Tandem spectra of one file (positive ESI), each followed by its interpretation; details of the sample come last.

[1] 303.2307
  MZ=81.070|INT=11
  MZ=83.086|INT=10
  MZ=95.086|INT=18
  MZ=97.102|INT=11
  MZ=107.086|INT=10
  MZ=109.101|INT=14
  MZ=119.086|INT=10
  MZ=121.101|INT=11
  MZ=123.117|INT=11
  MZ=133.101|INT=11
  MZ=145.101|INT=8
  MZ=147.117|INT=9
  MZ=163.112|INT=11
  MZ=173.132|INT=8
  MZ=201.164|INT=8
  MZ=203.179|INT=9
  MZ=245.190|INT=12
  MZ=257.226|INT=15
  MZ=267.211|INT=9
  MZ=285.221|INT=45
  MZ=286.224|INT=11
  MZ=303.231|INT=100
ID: Ion formula C20H31O2+; adduct and structure open. It comes off at 376 s.
Peak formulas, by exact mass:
- 81.070 C6H9+
- 83.086 C6H11+
- 95.086 C7H11+
- 97.102 C7H13+
- 107.086 C8H11+
- 109.101 C8H13+
- 119.086 C9H11+
- 121.101 C9H13+
- 123.117 C9H15+
- 133.101 C10H13+
- 145.101 C11H13+
- 147.117 C11H15+
- 163.112 C11H15O+
- 173.132 C13H17+
- 201.164 C15H21+
- 203.179 C15H23+
- 245.190 C17H25O+
- 257.226 C19H29+
- 267.211 C20H27+
- 285.221 C20H29O+
- 303.231 C20H31O2+ (precursor)

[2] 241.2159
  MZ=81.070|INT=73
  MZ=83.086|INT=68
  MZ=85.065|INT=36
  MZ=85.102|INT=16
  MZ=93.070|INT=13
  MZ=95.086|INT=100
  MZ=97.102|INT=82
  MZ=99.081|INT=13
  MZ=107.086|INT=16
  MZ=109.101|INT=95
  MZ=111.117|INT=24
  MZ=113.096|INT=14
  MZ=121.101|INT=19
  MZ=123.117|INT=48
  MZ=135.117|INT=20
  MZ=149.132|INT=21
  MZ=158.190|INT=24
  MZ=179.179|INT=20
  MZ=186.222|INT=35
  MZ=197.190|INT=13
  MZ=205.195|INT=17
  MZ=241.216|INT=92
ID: Ion formula C15H29O2+; adduct and structure open. It comes off at 378 s.
Peak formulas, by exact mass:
- 81.070 C6H9+
- 83.086 C6H11+
- 85.065 C5H9O+
- 85.102 C6H13+
- 93.070 C7H9+
- 95.086 C7H11+
- 97.102 C7H13+
- 99.081 C6H11O+
- 107.086 C8H11+
- 109.101 C8H13+
- 111.117 C8H15+
- 113.096 C7H13O+
- 121.101 C9H13+
- 123.117 C9H15+
- 179.179 C13H23+
- 197.190 C13H25O+
- 205.195 C15H25+
- 241.216 C15H29O2+ (precursor)

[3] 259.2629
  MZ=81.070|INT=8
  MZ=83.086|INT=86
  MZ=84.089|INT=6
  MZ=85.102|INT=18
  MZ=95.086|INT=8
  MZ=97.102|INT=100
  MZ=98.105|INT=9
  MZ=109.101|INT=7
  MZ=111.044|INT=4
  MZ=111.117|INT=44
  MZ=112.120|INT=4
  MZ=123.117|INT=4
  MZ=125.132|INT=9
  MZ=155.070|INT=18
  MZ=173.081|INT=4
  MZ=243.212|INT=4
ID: Ion C16H35O2+, likely [M+H]+ of C16H34O2; structure open. It comes off at 378 s.
Ranked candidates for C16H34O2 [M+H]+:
- 1,16-Hexadecanediol, OCCCCCCCCCCCCCCCCO: 11%
- hexadecane-1,15-diol, CC(O)CCCCCCCCCCCCCCO: 5%
- hexadecane-1,9-diol, CCCCCCCC(O)CCCCCCCCO (in silico): 4%
- hexadecane-1,12-diol, CCCCC(O)CCCCCCCCCCCO: 4%
- hexadecane-1,6-diol, CCCCCCCCCCC(O)CCCCCO (in silico): 3%
- other: 73%
Peak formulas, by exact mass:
- 81.070 C6H9+
- 83.086 C6H11+
- 85.102 C6H13+
- 95.086 C7H11+
- 97.102 C7H13+
- 109.101 C8H13+
- 111.117 C8H15+
- 125.132 C9H17+

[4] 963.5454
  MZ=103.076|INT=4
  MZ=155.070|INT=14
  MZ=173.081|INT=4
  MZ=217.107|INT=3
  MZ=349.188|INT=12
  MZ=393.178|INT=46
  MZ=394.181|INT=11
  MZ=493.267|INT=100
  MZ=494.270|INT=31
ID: No confident match or formula. It comes off at 384 s.

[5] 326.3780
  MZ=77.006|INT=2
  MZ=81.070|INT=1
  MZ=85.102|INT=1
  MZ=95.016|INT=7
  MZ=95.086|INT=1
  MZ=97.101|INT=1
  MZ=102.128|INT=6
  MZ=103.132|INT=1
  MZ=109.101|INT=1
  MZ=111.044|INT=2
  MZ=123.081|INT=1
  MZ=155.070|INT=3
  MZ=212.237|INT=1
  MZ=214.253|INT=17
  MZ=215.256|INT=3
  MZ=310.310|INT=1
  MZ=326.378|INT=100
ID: Ion formula C22H48N+; adduct and structure open. Likely class: Organonitrogen compounds. It comes off at 388 s.
Peak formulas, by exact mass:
- 85.102 C6H13+
- 102.128 C6H16N+
- 214.253 C14H32N+
- 326.378 C22H48N+ (precursor)

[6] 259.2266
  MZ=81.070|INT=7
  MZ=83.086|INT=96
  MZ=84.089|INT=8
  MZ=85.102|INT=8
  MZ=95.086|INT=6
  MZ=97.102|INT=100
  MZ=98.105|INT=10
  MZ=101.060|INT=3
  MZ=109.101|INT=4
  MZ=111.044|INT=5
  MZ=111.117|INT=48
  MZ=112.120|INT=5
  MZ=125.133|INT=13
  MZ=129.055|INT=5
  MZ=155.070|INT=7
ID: Ion C15H31O3+, likely [M+H]+ of C15H30O3; structure open. It comes off at 390 s.
Ranked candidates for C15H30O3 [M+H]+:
- 13-hydroxytridecyl acetate, CC(=O)OCCCCCCCCCCCCCO: 11%
- other: 89%
Peak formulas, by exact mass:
- 81.070 C6H9+
- 83.086 C6H11+
- 85.102 C6H13+
- 95.086 C7H11+
- 97.102 C7H13+
- 111.117 C8H15+
- 125.133 C9H17+

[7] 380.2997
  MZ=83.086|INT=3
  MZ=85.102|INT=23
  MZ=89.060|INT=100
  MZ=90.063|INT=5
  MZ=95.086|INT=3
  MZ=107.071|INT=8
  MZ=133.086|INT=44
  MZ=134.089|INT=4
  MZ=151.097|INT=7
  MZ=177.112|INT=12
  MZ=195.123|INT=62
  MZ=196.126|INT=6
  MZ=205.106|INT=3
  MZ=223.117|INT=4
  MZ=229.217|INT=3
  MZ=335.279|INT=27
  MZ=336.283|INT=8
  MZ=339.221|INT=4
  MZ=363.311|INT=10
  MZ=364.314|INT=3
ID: Ion C19H42NO6+, likely [M+NH4]+ of C19H38O6; structure open. Likely class: Carboxylic acids and derivatives. It comes off at 419 s.
Ranked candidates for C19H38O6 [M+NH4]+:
- CCCCCCCCCCOCCOCCOCCOCCOC=O (in silico): 18%
- other: 82%
Peak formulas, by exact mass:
- 85.102 C6H13+
- 89.060 C4H9O2+
- 107.071 C4H11O3+
- 133.086 C6H13O3+
- 151.097 C6H15O4+
- 177.112 C8H17O4+
- 195.123 C8H19O5+
- 223.117 C9H19O6+
- 335.279 C18H39O5+

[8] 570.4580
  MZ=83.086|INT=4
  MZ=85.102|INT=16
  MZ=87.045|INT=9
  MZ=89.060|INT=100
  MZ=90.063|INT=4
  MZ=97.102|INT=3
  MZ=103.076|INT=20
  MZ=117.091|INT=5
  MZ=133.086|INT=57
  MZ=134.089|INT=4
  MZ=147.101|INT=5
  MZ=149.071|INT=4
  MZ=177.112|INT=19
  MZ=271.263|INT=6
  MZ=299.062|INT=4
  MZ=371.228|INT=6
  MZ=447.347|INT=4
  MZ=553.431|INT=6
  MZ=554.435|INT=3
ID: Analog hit: Polidocanol | CCCCCCCCCCCCOCCOCCOCCOCCOCCOCCOCCOCCOCCO | [M+NH4]+ | delta -30.0106 | -CH2O. Likely C29H60O9, observed as [M+NH4]+. The formula is firmer than the structure. It comes off at 440 s.
Peak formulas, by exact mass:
- 83.086 C6H11+
- 85.102 C6H13+
- 87.045 C4H7O2+
- 89.060 C4H9O2+
- 97.102 C7H13+
- 103.076 C5H11O2+
- 117.091 C6H13O2+
- 133.086 C6H13O3+
- 147.101 C7H15O3+
- 177.112 C8H17O4+
- 271.263 C17H35O2+
- 371.228 C16H35O9+
- 553.431 C29H61O9+

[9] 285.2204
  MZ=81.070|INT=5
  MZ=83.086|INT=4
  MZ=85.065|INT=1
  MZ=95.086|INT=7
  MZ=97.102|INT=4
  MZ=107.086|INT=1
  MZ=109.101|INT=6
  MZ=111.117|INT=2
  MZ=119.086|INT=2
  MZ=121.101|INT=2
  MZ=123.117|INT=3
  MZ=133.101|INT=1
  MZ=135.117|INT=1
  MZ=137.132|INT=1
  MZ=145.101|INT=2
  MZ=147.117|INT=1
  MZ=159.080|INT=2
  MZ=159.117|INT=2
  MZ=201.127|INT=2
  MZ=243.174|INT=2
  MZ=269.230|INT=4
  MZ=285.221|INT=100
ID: Ion formula C20H29O+; adduct and structure open. Likely class: Prenol lipids. It comes off at 442 s.
Peak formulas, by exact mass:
- 81.070 C6H9+
- 83.086 C6H11+
- 85.065 C5H9O+
- 95.086 C7H11+
- 97.102 C7H13+
- 107.086 C8H11+
- 109.101 C8H13+
- 111.117 C8H15+
- 119.086 C9H11+
- 121.101 C9H13+
- 123.117 C9H15+
- 133.101 C10H13+
- 135.117 C10H15+
- 137.132 C10H17+
- 145.101 C11H13+
- 147.117 C11H15+
- 159.080 C11H11O+
- 159.117 C12H15+
- 201.127 C14H17O+
- 243.174 C17H23O+
- 285.221 C20H29O+ (precursor)

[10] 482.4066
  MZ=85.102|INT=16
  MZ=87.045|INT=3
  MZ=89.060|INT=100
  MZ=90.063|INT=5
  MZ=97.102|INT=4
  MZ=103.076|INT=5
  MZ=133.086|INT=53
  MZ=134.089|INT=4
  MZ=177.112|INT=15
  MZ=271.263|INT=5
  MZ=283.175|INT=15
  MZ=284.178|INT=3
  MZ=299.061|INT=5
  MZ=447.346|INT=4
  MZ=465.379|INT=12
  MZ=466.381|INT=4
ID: Ion C25H56NO7+, likely [M+NH4]+ of C25H52O7; structure open. It comes off at 443 s.
Ranked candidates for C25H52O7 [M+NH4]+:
- CCCCCCCCCCCCCOCCOCCOCCOCCOCCOCCO: 30%
- CC(C)CCCCCCCCCCOCCOCCOCCOCCOCCOCCO: 9%
- other: 61%
Peak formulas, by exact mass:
- 85.102 C6H13+
- 103.076 C5H11O2+
- 283.175 C12H27O7+
- 465.379 C25H53O7+

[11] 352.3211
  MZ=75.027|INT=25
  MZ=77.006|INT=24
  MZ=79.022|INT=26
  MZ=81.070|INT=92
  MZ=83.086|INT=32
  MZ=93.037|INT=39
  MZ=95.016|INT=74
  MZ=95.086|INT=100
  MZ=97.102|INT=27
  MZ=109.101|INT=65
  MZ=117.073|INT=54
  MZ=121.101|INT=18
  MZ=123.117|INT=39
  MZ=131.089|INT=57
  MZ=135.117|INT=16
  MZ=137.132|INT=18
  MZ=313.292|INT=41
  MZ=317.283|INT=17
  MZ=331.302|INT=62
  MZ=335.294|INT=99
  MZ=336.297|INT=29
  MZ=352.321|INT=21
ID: Ion formula C22H42NO2+; adduct and structure open. It comes off at 451 s.
Peak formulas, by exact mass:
- 81.070 C6H9+
- 83.086 C6H11+
- 95.086 C7H11+
- 97.102 C7H13+
- 109.101 C8H13+
- 121.101 C9H13+
- 123.117 C9H15+
- 135.117 C10H15+
- 137.132 C10H17+
- 317.283 C22H37O+
- 335.294 C22H39O2+
- 352.321 C22H42NO2+ (precursor)

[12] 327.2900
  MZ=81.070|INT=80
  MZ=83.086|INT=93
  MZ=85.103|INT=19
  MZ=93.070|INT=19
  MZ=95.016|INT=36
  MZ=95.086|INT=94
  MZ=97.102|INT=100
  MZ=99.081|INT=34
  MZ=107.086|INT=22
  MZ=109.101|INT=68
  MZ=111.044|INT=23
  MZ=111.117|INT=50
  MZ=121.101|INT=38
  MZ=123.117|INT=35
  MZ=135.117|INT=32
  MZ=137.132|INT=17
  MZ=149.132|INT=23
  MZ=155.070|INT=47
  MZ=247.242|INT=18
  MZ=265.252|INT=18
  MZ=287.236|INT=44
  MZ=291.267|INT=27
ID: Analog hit: Lactobacillic acid | CCCCCCC1CC1CCCCCCCCCC(=O)O | [M+H]+ | delta +30.0106 | +CH2O. So [M+H]+ of C20H38O3. Treat the relationship as a lead only. It comes off at 459 s.
Peak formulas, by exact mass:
- 81.070 C6H9+
- 83.086 C6H11+
- 93.070 C7H9+
- 95.086 C7H11+
- 97.102 C7H13+
- 107.086 C8H11+
- 109.101 C8H13+
- 111.117 C8H15+
- 121.101 C9H13+
- 123.117 C9H15+
- 135.117 C10H15+
- 137.132 C10H17+
- 149.132 C11H17+
- 291.267 C20H35O+

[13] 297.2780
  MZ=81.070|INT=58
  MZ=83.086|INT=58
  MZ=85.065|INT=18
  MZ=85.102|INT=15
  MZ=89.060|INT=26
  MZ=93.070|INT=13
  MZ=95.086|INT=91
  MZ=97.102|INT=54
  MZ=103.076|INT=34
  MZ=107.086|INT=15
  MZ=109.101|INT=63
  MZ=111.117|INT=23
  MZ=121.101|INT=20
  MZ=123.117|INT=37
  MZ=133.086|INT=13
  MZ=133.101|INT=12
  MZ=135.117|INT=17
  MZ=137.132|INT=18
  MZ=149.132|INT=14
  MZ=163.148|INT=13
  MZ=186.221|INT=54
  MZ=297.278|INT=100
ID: Ion C19H37O2+, likely [M+H]+ of C19H36O2; structure open. It comes off at 467 s.
Peak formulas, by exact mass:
- 81.070 C6H9+
- 83.086 C6H11+
- 85.065 C5H9O+
- 85.102 C6H13+
- 93.070 C7H9+
- 95.086 C7H11+
- 97.102 C7H13+
- 103.076 C5H11O2+
- 107.086 C8H11+
- 109.101 C8H13+
- 111.117 C8H15+
- 121.101 C9H13+
- 123.117 C9H15+
- 133.101 C10H13+
- 135.117 C10H15+
- 137.132 C10H17+
- 149.132 C11H17+
- 163.148 C12H19+
- 297.278 C19H37O2+ (precursor)

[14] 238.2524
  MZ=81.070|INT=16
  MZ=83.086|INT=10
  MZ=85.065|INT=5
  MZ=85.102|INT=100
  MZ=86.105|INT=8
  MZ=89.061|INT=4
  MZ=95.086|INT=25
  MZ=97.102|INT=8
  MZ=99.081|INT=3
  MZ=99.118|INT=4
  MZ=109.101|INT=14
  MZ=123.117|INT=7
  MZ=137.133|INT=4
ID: Ion formula C16H32N+; adduct and structure open. It comes off at 467 s.
Ranked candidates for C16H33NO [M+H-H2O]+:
- Palmitamide, CCCCCCCCCCCCCCCC(N)=O: 19%
- other: 81%
Peak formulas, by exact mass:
- 81.070 C6H9+
- 83.086 C6H11+
- 85.102 C6H13+
- 95.086 C7H11+
- 97.102 C7H13+
- 109.101 C8H13+
- 123.117 C9H15+
- 137.133 C10H17+

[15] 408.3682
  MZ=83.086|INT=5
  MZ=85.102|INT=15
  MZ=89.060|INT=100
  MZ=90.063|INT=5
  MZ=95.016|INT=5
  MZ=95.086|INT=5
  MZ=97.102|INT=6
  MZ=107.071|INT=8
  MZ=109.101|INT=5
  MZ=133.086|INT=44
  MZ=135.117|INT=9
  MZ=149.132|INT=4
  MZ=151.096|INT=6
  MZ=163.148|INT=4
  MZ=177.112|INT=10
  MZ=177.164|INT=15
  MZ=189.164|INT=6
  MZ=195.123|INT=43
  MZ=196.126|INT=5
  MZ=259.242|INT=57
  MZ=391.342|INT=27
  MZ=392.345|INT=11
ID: Ion C22H50NO5+, likely [M+NH4]+ of C22H46O5; structure open. Likely class: Organooxygen compounds. It comes off at 474 s.
Ranked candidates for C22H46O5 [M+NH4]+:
- 2-[2-[2-(2-tetradecoxyethoxy)ethoxy]ethoxy]ethanol, CCCCCCCCCCCCCCOCCOCCOCCOCCO: 49%
- CCCCCCCCCCC(C)CCOCCOCCOCCOCCO (in silico): 3%
- other: 48%
Peak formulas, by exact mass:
- 83.086 C6H11+
- 85.102 C6H13+
- 95.086 C7H11+
- 97.102 C7H13+
- 107.071 C4H11O3+
- 109.101 C8H13+
- 135.117 C10H15+
- 151.096 C6H15O4+
- 177.164 C13H21+
- 189.164 C14H21+
- 195.123 C8H19O5+
- 391.342 C22H47O5+

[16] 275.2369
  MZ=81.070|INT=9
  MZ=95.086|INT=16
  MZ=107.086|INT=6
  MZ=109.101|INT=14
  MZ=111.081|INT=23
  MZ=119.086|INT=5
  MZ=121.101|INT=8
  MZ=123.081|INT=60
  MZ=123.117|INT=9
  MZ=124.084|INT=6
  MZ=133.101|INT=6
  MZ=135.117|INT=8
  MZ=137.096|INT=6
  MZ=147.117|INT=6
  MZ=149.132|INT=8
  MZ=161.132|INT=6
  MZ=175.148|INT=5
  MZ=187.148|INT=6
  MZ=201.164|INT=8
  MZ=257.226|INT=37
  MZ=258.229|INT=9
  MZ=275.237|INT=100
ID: Ion C19H31O+, likely [M+H]+ of C19H30O; structure open. It comes off at 490 s.
Ranked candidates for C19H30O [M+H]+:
- CC1(C)CCCC2(C)C1CCC1CC3CC12CCC3=O: 9%
- CC1=CCC2C(CCC3C(C)(C)CCCC23C)C(=O)C1: 3%
- other: 88%
Peak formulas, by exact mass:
- 81.070 C6H9+
- 95.086 C7H11+
- 107.086 C8H11+
- 109.101 C8H13+
- 111.081 C7H11O+
- 119.086 C9H11+
- 121.101 C9H13+
- 123.081 C8H11O+
- 123.117 C9H15+
- 133.101 C10H13+
- 135.117 C10H15+
- 137.096 C9H13O+
- 147.117 C11H15+
- 149.132 C11H17+
- 161.132 C12H17+
- 175.148 C13H19+
- 187.148 C14H19+
- 201.164 C15H21+
- 257.226 C19H29+
- 275.237 C19H31O+ (precursor)

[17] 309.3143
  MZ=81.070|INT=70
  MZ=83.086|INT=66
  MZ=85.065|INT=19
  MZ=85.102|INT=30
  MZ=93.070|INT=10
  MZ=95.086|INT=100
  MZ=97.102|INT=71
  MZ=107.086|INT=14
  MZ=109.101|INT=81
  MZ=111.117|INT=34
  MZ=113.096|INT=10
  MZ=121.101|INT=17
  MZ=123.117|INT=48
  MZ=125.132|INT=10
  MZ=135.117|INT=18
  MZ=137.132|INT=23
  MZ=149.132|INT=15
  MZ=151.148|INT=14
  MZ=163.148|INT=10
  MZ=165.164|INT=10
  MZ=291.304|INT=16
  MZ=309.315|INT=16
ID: Ion formula C21H41O+; adduct and structure open. It comes off at 494 s.
Ranked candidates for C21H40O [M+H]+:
- henicos-6-en-2-one, CCCCCCCCCCCCCCC=CCCCC(C)=O: 17%
- henicos-6-en-11-one, CCCCCC=CCCCC(=O)CCCCCCCCCC: 4%
- other: 79%
Peak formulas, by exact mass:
- 81.070 C6H9+
- 83.086 C6H11+
- 85.065 C5H9O+
- 85.102 C6H13+
- 93.070 C7H9+
- 95.086 C7H11+
- 97.102 C7H13+
- 107.086 C8H11+
- 109.101 C8H13+
- 111.117 C8H15+
- 113.096 C7H13O+
- 121.101 C9H13+
- 123.117 C9H15+
- 125.132 C9H17+
- 135.117 C10H15+
- 137.132 C10H17+
- 149.132 C11H17+
- 151.148 C11H19+
- 163.148 C12H19+
- 165.164 C12H21+
- 291.304 C21H39+
- 309.315 C21H41O+ (precursor)

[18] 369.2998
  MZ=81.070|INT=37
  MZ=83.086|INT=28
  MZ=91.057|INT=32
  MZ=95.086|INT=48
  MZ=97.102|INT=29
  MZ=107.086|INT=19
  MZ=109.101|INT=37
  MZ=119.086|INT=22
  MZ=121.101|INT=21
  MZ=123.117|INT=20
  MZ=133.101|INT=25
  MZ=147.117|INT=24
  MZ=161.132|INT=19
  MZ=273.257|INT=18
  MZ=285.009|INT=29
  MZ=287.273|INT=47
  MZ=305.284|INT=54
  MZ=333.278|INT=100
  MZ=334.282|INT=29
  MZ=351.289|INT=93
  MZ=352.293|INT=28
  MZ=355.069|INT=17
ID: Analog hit: Nephromopsic acid | CCCCCCCCCCCCCC1OC(=O)C(C)C1C(=O)O | [M+H]+ | delta +42.0470 | +C3H6. Formula C22H40O4, [M+H]+. Treat the relationship as a lead only. It comes off at 495 s.
Peak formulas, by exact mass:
- 81.070 C6H9+
- 83.086 C6H11+
- 95.086 C7H11+
- 97.102 C7H13+
- 107.086 C8H11+
- 109.101 C8H13+
- 119.086 C9H11+
- 121.101 C9H13+
- 123.117 C9H15+
- 133.101 C10H13+
- 147.117 C11H15+
- 161.132 C12H17+
- 287.273 C21H35+
- 305.284 C21H37O+
- 333.278 C22H37O2+
- 351.289 C22H39O3+

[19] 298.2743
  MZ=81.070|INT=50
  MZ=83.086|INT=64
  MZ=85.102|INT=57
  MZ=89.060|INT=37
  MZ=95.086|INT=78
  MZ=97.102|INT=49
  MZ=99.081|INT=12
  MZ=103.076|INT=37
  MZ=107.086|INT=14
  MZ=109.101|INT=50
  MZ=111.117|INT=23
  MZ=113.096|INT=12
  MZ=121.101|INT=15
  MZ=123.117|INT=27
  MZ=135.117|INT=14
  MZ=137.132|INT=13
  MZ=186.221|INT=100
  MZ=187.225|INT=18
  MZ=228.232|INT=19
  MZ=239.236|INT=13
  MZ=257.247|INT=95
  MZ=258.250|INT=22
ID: Ion formula C18H36NO2+; adduct and structure open. It comes off at 497 s.
Peak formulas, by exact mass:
- 81.070 C6H9+
- 83.086 C6H11+
- 85.102 C6H13+
- 95.086 C7H11+
- 97.102 C7H13+
- 99.081 C6H11O+
- 103.076 C5H11O2+
- 107.086 C8H11+
- 109.101 C8H13+
- 111.117 C8H15+
- 113.096 C7H13O+
- 121.101 C9H13+
- 123.117 C9H15+
- 135.117 C10H15+
- 137.132 C10H17+
- 186.221 C12H28N+
- 228.232 C14H30NO+
- 239.236 C16H31O+
- 257.247 C16H33O2+

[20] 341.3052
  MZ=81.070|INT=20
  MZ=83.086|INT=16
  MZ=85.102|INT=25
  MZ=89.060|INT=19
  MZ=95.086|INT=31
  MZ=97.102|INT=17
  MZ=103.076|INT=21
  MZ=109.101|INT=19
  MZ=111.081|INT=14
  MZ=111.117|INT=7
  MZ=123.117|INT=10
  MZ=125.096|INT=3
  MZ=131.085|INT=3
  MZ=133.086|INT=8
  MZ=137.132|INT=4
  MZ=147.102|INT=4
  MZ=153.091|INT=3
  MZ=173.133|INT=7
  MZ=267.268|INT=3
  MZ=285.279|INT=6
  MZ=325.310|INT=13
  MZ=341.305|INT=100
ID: Ion formula C21H41O3+; adduct and structure open. It comes off at 507 s.
Peak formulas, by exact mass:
- 81.070 C6H9+
- 83.086 C6H11+
- 85.102 C6H13+
- 95.086 C7H11+
- 97.102 C7H13+
- 103.076 C5H11O2+
- 109.101 C8H13+
- 111.081 C7H11O+
- 111.117 C8H15+
- 123.117 C9H15+
- 125.096 C8H13O+
- 131.085 C10H11+
- 137.132 C10H17+
- 147.102 C7H15O3+
- 153.091 C9H13O2+
- 173.133 C13H17+
- 267.268 C18H35O+
- 285.279 C18H37O2+
- 341.305 C21H41O3+ (precursor)

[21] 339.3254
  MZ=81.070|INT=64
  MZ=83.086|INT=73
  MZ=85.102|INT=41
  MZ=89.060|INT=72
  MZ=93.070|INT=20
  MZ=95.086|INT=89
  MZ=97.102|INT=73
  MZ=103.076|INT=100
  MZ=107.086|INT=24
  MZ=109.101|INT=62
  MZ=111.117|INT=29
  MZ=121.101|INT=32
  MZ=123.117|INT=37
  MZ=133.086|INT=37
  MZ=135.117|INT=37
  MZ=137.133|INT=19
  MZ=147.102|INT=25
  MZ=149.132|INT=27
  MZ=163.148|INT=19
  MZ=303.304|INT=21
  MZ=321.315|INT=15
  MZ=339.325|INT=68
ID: Ion C22H43O2+, likely [M+H]+ of C22H42O2; structure open. It comes off at 529 s.
Peak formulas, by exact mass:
- 81.070 C6H9+
- 83.086 C6H11+
- 85.102 C6H13+
- 93.070 C7H9+
- 95.086 C7H11+
- 97.102 C7H13+
- 103.076 C5H11O2+
- 107.086 C8H11+
- 109.101 C8H13+
- 111.117 C8H15+
- 121.101 C9H13+
- 123.117 C9H15+
- 135.117 C10H15+
- 137.133 C10H17+
- 149.132 C11H17+
- 163.148 C12H19+
- 303.304 C22H39+
- 321.315 C22H41O+
- 339.325 C22H43O2+ (precursor)

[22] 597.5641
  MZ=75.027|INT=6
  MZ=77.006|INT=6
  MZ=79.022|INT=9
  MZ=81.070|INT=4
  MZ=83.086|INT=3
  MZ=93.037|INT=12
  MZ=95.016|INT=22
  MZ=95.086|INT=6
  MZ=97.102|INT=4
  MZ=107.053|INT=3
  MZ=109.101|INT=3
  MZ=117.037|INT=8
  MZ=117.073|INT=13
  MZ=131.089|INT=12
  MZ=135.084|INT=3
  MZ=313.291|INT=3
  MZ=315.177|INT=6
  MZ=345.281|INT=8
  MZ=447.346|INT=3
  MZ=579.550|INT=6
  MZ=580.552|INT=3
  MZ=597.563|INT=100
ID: Level 4: C38H76O2S | [M+H]+. It comes off at 535 s.
Peak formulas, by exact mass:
- 75.027 C3H7S+
- 77.006 C2H5OS+
- 79.022 C2H7OS+
- 81.070 C6H9+
- 83.086 C6H11+
- 93.037 C3H9OS+
- 95.016 C2H7O2S+
- 95.086 C7H11+
- 97.102 C7H13+
- 107.053 C4H11OS+
- 109.101 C8H13+
- 117.037 C5H9OS+
- 117.073 C6H13S+
- 131.089 C7H15S+
- 135.084 C6H15OS+
- 345.281 C20H41O2S+
- 597.563 C38H77O2S+ (precursor)

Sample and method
Source: Homo sapiens
Acquired on: Q Exactive
Preparation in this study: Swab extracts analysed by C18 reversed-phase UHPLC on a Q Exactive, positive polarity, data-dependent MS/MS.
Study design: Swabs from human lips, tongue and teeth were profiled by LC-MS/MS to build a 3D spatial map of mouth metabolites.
Material: mouth swab
Method: C18 RP-UHPLC, Q Exactive, positive mode
Dataset: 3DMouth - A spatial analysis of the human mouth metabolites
